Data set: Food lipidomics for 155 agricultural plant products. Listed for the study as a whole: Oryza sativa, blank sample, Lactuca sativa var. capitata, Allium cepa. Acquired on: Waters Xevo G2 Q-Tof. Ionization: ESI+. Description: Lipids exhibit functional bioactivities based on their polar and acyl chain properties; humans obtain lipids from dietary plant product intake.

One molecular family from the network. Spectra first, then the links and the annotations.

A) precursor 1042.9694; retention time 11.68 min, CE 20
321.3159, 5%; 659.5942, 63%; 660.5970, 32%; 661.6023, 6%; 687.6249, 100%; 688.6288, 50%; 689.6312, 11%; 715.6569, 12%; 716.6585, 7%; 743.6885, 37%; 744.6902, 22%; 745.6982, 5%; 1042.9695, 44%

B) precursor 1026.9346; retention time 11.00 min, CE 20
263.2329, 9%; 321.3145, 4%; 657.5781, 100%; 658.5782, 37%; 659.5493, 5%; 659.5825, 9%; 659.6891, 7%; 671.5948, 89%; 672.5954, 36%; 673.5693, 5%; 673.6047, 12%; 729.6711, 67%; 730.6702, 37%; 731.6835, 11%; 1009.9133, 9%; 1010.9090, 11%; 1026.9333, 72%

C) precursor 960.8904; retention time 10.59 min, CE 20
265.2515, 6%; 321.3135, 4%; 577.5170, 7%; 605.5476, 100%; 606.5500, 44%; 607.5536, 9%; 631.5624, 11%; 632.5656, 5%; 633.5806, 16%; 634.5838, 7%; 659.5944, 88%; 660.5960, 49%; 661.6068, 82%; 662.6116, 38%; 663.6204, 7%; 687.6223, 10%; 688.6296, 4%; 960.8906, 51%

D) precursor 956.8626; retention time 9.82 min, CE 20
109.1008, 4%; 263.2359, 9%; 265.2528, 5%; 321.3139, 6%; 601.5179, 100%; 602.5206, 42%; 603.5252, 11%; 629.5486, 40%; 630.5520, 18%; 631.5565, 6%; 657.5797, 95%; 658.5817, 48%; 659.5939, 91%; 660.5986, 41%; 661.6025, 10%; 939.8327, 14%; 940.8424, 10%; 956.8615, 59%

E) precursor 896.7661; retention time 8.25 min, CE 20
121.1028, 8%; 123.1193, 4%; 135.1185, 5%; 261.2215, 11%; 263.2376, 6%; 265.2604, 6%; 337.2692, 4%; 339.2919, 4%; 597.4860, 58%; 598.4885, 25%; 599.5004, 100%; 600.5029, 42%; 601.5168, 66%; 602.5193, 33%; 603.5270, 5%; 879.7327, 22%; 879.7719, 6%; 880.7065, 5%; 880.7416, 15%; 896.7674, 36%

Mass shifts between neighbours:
A - D: 86.1068 (+C6H14)
C - D: 4.0278 (+H4)
D - E: 60.0965 (+C4H12)
B - D: 70.0720 (+C5H10)

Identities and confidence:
D: Peaks explained: 657.5797 C43H77O4+, 601.5179 C39H69O4+. Level 3: TG 58:4 | C61H110O6 | [M+NH4]+.
A: Composition C67H128NO6+; not identified further. Class: Glycerolipids.
C: Composition C61H118NO6+; not identified further.
E: Fragment formulas: 880.7416 C56H98NO6+, 601.5168 C39H69O4+, 599.5004 C39H67O4+, 597.4860 C39H65O4+, 263.2376 C18H31O+, 261.2215 C18H29O+. Composition C57H102NO6+; not identified further. Class: Glycerolipids. (p = 1.00)
B: Main product ions: 729.6711 C48H89O4+, 671.5948 C44H79O4+, 658.5782 C42H76NO4+, 657.5781 C43H77O4+. Formula only (level 4): ion C66H124NO6+; adduct uncertain.
